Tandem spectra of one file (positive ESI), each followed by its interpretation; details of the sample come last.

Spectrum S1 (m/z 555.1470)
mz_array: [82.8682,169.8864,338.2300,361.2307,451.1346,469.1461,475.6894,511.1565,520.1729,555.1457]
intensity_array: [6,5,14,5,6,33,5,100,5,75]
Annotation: Likely formula C26H28O12 ([M+Na]+, ion C26H28NaO12+). (p = 0.96). It comes off at 355 s.
Assigned peaks: 451.1346 C23H24NaO8+; 469.1461 C23H26NaO9+ loss of C3H2O3; 511.1565 C25H28NaO10+ loss of CO2; 555.1457 C26H28NaO12+ precursor

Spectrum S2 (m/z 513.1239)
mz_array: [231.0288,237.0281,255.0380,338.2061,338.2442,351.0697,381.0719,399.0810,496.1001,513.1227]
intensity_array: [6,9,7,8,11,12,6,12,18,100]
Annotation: Level 4: C16H31N2O12P | [M+K]+. It comes off at 109 s.
Assigned peaks: 381.0719 C12H23KO9P+; 496.1001 C16H28KNO12P+ loss of NH3; 513.1227 C16H31KN2O12P+ precursor

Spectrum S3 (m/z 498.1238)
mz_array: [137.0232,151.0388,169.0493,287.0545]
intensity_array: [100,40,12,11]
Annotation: Likely formula C21H20O13 ([M+NH4]+, ion C21H24NO13+). (p = 0.99). It comes off at 241 s.
Assigned peaks: 137.0232 C7H5O3+; 151.0388 C8H7O3+; 169.0493 C8H9O4+; 287.0545 C15H11O6+

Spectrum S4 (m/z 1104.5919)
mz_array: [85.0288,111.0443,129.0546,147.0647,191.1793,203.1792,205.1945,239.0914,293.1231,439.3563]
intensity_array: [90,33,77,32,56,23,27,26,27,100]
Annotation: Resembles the [M+NH4]+ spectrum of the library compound (CC1OC(OC2C(O)C(OC3CCC4(C)C(CCC5(C)C4CC=C4C6CC(C)(C)CCC6(C(=O)OC6OC(CO)C(O)C(O)C6O)CCC45C)C3(C)C)OC(C(=O)O)C2O)C(OC2OC(CO)C(O)C(O)C2O)C(O)C1O, m/z 1120.5898); the precursor differs by -O. (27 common, 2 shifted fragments) So [M+NH4]+ of C54H86O22. Most simply one oxygen fewer (a deoxy form), position undetermined. The scaffold is a hypothesis. It comes off at 370 s.
Assigned peaks: 85.0288 C4H5O2+; 111.0443 C6H7O2+; 129.0546 C6H9O3+; 147.0647 C6H11O4+; 191.1793 C14H23+; 203.1792 C15H23+; 205.1945 C15H25+; 293.1231 C12H21O8+; 439.3563 C30H47O2+

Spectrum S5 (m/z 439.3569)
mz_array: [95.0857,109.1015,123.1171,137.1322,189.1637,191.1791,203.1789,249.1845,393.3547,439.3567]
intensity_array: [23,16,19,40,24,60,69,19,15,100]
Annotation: The ion is C30H47O2+. Likely class: Prenol lipids. (p = 1.00). It comes off at 313 s.
Assigned peaks: 95.0857 C7H11+; 109.1015 C8H13+; 123.1171 C9H15+; 137.1322 C10H17+; 189.1637 C14H21+; 191.1791 C14H23+; 203.1789 C15H23+; 249.1845 C16H25O2+; 439.3567 C30H47O2+ precursor

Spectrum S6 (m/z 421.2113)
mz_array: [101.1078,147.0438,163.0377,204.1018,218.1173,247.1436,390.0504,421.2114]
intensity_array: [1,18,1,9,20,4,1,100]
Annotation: The ion is C25H29N2O4+. Another ion of the same compound would help confirm this. (p = 0.93). It comes off at 262 s.
Assigned peaks: 147.0438 C9H7O2+; 204.1018 C12H14NO2+; 218.1173 C13H16NO2+; 247.1436 C14H19N2O2+; 421.2114 C25H29N2O4+ precursor

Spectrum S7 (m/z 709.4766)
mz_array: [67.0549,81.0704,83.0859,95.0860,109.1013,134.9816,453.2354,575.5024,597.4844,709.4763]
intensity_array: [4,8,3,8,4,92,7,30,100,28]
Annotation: Likely formula C38H71O8P ([M+Na]+, ion C38H71NaO8P+). Likely class: Glycerophospholipids. (p = 0.98). It comes off at 463 s.
Assigned peaks: 81.0704 C6H9+; 95.0860 C7H11+; 134.9816 CH5NaO4P+; 453.2354 C22H39NaO6P+; 709.4763 C38H71NaO8P+ precursor
Structure candidates for C38H71O8P [M+Na]+, most likely first: 0.30 CCCCCC=CCC=CCCCCCCCC(=O)OC(COC(=O)CCCCCCCCCCCCCCC)COP(=O)(O)OC; 0.05 CCCCCC=CCC=CCCCCCCCC(=O)OCC(COP(=O)(O)OC)OC(=O)CCCCCCCCCCCCCCC (in silico); 0.04 CCCCCCC=CCC=CCCCCCCCC(=O)OC(COC(=O)CCCCCCCCCCCCCC)COP(=O)(O)OC; 0.03 CCCCCC=CCC=CCCCCCCCCCC(=O)OC(COC(=O)CCCCCCCCCCCCC)COP(=O)(O)OC; 0.58 not listed

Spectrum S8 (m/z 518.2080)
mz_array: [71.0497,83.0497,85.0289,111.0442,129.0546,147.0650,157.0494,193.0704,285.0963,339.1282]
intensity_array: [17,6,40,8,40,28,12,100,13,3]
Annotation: Likely formula C19H32O15 ([M+NH4]+, ion C19H36NO15+). (p = 0.99). It comes off at 112 s.
Assigned peaks: 71.0497 C4H7O+; 83.0497 C5H7O+; 85.0289 C4H5O2+; 111.0442 C6H7O2+; 129.0546 C6H9O3+; 147.0650 C6H11O4+; 157.0494 C7H9O4+; 193.0704 C7H13O6+

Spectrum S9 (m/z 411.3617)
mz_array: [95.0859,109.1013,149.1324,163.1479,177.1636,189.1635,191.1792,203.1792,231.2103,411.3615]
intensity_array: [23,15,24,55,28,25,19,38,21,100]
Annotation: The ion is C29H47O+. Likely class: Prenol lipids. (p = 1.00). It comes off at 369 s.
Assigned peaks: 95.0859 C7H11+; 109.1013 C8H13+; 149.1324 C11H17+; 163.1479 C12H19+; 177.1636 C13H21+; 189.1635 C14H21+; 191.1792 C14H23+; 203.1792 C15H23+; 231.2103 C17H27+; 411.3615 C29H47O+ precursor

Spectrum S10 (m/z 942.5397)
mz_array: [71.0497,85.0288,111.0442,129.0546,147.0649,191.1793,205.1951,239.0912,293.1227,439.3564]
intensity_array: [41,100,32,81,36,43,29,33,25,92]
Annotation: Likely formula C48H76O17 ([M+NH4]+, ion C48H80NO17+). (p = 0.96). It comes off at 369 s.
Assigned peaks: 71.0497 C4H7O+; 85.0288 C4H5O2+; 111.0442 C6H7O2+; 129.0546 C6H9O3+; 147.0649 C6H11O4+; 191.1793 C14H23+; 205.1951 C15H25+; 239.0912 C12H15O5+; 293.1227 C12H21O8+; 439.3564 C30H47O2+

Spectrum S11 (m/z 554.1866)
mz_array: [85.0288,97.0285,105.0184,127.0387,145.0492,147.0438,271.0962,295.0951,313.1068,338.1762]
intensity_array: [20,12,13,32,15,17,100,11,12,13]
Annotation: Likely formula C25H28O13 ([M+NH4]+, ion C25H32NO13+). (p = 0.98). It comes off at 328 s.
Assigned peaks: 85.0288 C4H5O2+; 97.0285 C5H5O2+; 105.0184 C3H5O4+; 127.0387 C6H7O3+; 145.0492 C6H9O4+; 147.0438 C9H7O2+; 271.0962 C16H15O4+; 295.0951 C18H15O4+; 313.1068 C18H17O5+; 338.1762 C21H24NO3+

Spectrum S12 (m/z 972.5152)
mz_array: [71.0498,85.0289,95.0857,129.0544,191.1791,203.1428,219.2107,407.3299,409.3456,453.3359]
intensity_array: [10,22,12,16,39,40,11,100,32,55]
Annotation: Likely formula C48H74O19 ([M+NH4]+, ion C48H78NO19+). (p = 0.97). It comes off at 353 s.
Assigned peaks: 71.0498 C4H7O+; 85.0289 C4H5O2+; 95.0857 C7H11+; 129.0544 C6H9O3+; 191.1791 C14H23+; 203.1428 C14H19O+; 219.2107 C16H27+; 407.3299 C29H43O+; 409.3456 C29H45O+; 453.3359 C30H45O3+
Structure candidates for C48H74O19 [M+NH4]+, most likely first: 0.06 CC1OC(OC2C(OC3C(OC4CCC5(C)C(CCC6(C)C5CC=C5C7CC8(C)CC(OC8=O)C7(C)CCC56C)C4(C)CO)OC(C(=O)O)C(O)C3O)OC(CO)C(O)C2O)C(O)C(O)C1O; 0.05 CC1OC(OC2C(OC3C(OC4CCC5(C)C(CCC6(C)C5CC=C5C7CC(C)(C(=O)O)CC(=O)C7(C)CCC56C)C4(C)C)OC(C(=O)O)C(O)C3O)OC(CO)C(O)C2O)C(O)C(O)C1O; 0.04 Dumortierinoside A, CC1OC(OC2C(OC3C(OC4CCC5(C)C(CCC6(C)C5CC=C5C7CC(C)(C)CC(O)C78CC(OC8=O)C56C)C4(C)C)OC(C(=O)O)C(O)C3O)OC(CO)C(O)C2O)C(O)C(O)C1O; 0.85 not listed

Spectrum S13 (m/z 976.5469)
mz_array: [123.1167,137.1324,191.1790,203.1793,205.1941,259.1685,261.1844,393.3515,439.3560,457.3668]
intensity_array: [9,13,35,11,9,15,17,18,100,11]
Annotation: Likely formula C48H78O19 ([M+NH4]+, ion C48H82NO19+). Likely class: Prenol lipids. (p = 0.95). It comes off at 313 s.
Assigned peaks: 123.1167 C9H15+; 137.1324 C10H17+; 191.1790 C14H23+; 203.1793 C15H23+; 205.1941 C15H25+; 259.1685 C17H23O2+; 261.1844 C17H25O2+; 393.3515 C29H45+; 439.3560 C30H47O2+; 457.3668 C30H49O3+

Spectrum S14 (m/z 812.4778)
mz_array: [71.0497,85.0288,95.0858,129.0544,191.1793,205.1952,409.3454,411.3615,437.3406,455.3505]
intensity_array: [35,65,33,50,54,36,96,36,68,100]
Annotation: Likely formula C42H66O14 ([M+NH4]+, ion C42H70NO14+). (p = 0.99). It comes off at 339 s.
Assigned peaks: 71.0497 C4H7O+; 85.0288 C4H5O2+; 95.0858 C7H11+; 129.0544 C6H9O3+; 191.1793 C14H23+; 205.1952 C15H25+; 409.3454 C29H45O+; 411.3615 C29H47O+; 437.3406 C30H45O2+; 455.3505 C30H47O3+

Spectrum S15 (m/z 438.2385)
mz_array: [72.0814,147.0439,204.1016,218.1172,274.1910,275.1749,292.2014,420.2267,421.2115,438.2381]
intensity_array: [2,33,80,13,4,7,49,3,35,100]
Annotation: The ion is C25H32N3O4+. (p = 1.00). It comes off at 261 s.
Assigned peaks: 147.0439 C9H7O2+; 204.1016 C12H14NO2+; 218.1172 C13H16NO2+; 274.1910 C16H24N3O+; 275.1749 C16H23N2O2+; 292.2014 C16H26N3O2+; 421.2115 C25H29N2O4+ loss of NH3; 438.2381 C25H32N3O4+ precursor

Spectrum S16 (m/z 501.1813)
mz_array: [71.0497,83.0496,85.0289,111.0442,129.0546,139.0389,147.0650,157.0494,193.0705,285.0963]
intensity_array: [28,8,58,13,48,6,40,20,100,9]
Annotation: Likely formula C19H32O15 ([M+H]+, ion C19H33O15+). Likely class: Organooxygen compounds. (p = 0.98). It comes off at 112 s.
Assigned peaks: 71.0497 C4H7O+; 83.0496 C5H7O+; 85.0289 C4H5O2+; 111.0442 C6H7O2+; 129.0546 C6H9O3+; 139.0389 C7H7O3+; 147.0650 C6H11O4+; 157.0494 C7H9O4+; 193.0705 C7H13O6+

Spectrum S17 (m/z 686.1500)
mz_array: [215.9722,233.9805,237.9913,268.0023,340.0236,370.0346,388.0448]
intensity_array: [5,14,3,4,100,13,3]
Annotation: Not annotated. It comes off at 117 s.

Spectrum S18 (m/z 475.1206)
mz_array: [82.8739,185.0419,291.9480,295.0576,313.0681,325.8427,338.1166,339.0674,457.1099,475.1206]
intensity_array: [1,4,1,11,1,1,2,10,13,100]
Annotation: Likely formula C21H24O11 ([M+Na]+, ion C21H24NaO11+). (p = 0.98). It comes off at 212 s.
Assigned peaks: 185.0419 C6H10NaO5+; 295.0576 C15H12NaO5+; 313.0681 C15H14NaO6+; 339.0674 C13H16NaO9+; 457.1099 C21H22NaO10+ loss of H2O; 475.1206 C21H24NaO11+ precursor

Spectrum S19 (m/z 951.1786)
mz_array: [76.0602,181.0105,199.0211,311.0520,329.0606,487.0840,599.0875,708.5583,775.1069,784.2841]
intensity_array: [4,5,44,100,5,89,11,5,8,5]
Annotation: The ion is C42H40NaO24+. (p = 0.97). It comes off at 276 s.
Assigned peaks: 181.0105 C6H6NaO5+; 199.0211 C6H8NaO6+; 311.0520 C15H12NaO6+; 487.0840 C21H20NaO12+; 775.1069 C35H28NaO19+

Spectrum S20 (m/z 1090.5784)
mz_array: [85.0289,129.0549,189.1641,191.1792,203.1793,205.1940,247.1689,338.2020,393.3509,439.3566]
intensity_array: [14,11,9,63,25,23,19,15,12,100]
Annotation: Level 3: C53H84O22 | [M+NH4]+ | CC1OC(OC2C(O)COC(OC3C(OC4CCC5(C)C(CCC6(C)C5CC=C5C7CC(C)(C)CCC7(C(=O)OC7OC(CO)C(O)C(O)C7O)CCC56C)C4(C)C)OC(C(=O)O)C(O)C3O)C2O)C(O)C(O)C1O or isomer. Class: Prenol lipids. It comes off at 348 s.
Assigned peaks: 85.0289 C4H5O2+; 129.0549 C6H9O3+; 191.1792 C14H23+; 203.1793 C15H23+; 205.1940 C15H25+; 247.1689 C16H23O2+; 393.3509 C29H45+; 439.3566 C30H47O2+

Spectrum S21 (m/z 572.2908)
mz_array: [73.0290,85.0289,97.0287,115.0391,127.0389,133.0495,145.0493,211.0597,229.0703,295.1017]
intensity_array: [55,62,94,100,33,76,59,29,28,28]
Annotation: Likely formula C24H42O14 ([M+NH4]+, ion C24H46NO14+). (p = 0.99). It comes off at 300 s.
Assigned peaks: 73.0290 C3H5O2+; 85.0289 C4H5O2+; 97.0287 C5H5O2+; 115.0391 C5H7O3+; 127.0389 C6H7O3+; 133.0495 C5H9O4+; 145.0493 C6H9O4+; 211.0597 C10H11O5+; 229.0703 C10H13O6+; 295.1017 C11H19O9+

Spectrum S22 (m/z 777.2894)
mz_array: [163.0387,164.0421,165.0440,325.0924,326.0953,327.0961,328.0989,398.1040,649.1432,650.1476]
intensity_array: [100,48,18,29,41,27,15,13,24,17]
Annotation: Not annotated. It comes off at 250 s.

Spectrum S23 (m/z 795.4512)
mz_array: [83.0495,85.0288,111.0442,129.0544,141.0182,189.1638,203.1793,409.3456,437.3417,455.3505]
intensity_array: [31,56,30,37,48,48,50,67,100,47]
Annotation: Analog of alpha-Hederin (CC1OC(OC2C(OC3CCC4(C)C(CCC5(C)C4CC=C4C6CC(C)(C)CCC6(C(=O)O)CCC45C)C3(C)CO)OCC(O)C2O)C(O)C(O)C1O); mass difference +43.9898, +CO2. 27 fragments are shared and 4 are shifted. Likely C42H66O14, observed as [M+H]+. Most simply a carboxyl group added, position undetermined. The link is tentative. It comes off at 343 s.
Assigned peaks: 83.0495 C5H7O+; 85.0288 C4H5O2+; 111.0442 C6H7O2+; 129.0544 C6H9O3+; 141.0182 C6H5O4+; 189.1638 C14H21+; 203.1793 C15H23+; 409.3456 C29H45O+; 437.3417 C30H45O2+; 455.3505 C30H47O3+

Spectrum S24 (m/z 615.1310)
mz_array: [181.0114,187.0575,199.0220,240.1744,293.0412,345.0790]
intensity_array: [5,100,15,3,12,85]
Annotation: Likely formula C27H28O15 ([M+Na]+, ion C27H28NaO15+). (p = 0.97). It comes off at 294 s.
Assigned peaks: 181.0114 C6H6NaO5+; 187.0575 C6H12NaO5+; 199.0220 C6H8NaO6+; 293.0412 C15H10NaO5+; 345.0790 C12H18NaO10+

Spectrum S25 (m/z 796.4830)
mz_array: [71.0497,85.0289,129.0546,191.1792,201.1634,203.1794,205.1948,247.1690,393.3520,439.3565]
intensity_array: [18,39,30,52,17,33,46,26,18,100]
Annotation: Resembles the [M+NH4]+ spectrum of Zingibroside R1 (CC1(C)CCC2(C(=O)O)CCC3(C)C(=CCC4C5(C)CCC(OC6OC(C(=O)O)C(O)C(O)C6OC6OC(CO)C(O)C(O)C6O)C(C)(C)C5CCC43C)C2C1, m/z 812.4791); the precursor differs by -O. (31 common, 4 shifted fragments) That gives C42H66O13 ([M+NH4]+). Suggests one oxygen fewer (a deoxy form). The formula is firmer than the structure. It comes off at 370 s.
Assigned peaks: 85.0289 C4H5O2+; 129.0546 C6H9O3+; 191.1792 C14H23+; 201.1634 C15H21+; 203.1794 C15H23+; 205.1948 C15H25+; 247.1690 C16H23O2+; 393.3520 C29H45+; 439.3565 C30H47O2+

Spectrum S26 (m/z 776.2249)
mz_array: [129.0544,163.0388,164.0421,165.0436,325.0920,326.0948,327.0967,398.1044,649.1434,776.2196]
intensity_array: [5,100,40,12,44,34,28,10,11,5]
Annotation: No confident match or formula. It comes off at 250 s.

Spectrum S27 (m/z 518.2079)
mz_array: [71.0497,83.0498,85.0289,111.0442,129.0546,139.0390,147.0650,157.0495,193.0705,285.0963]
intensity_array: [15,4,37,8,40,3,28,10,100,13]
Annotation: Likely formula C19H32O15 ([M+NH4]+, ion C19H36NO15+). (p = 0.99). It comes off at 134 s.
Assigned peaks: 71.0497 C4H7O+; 85.0289 C4H5O2+; 111.0442 C6H7O2+; 129.0546 C6H9O3+; 147.0650 C6H11O4+; 157.0495 C7H9O4+; 193.0705 C7H13O6+

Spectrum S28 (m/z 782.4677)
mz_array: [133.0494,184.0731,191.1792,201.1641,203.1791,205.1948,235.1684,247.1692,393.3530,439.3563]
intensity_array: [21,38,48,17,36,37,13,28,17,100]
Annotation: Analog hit: Zingibroside R1 | CC1(C)CCC2(C(=O)O)CCC3(C)C(=CCC4C5(C)CCC(OC6OC(C(=O)O)C(O)C(O)C6OC6OC(CO)C(O)C(O)C6O)C(C)(C)C5CCC43C)C2C1 | [M+NH4]+ | delta -30.0106 | -CH2O. 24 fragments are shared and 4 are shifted. Formula C41H64O13, [M+NH4]+. The link is tentative. It comes off at 372 s.
Assigned peaks: 133.0494 C5H9O4+; 191.1792 C14H23+; 201.1641 C15H21+; 203.1791 C15H23+; 205.1948 C15H25+; 235.1684 C15H23O2+; 247.1692 C16H23O2+; 393.3530 C29H45+; 439.3563 C30H47O2+

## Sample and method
Source: Nematanthus
Instrument: Orbitrap Fusion
Sample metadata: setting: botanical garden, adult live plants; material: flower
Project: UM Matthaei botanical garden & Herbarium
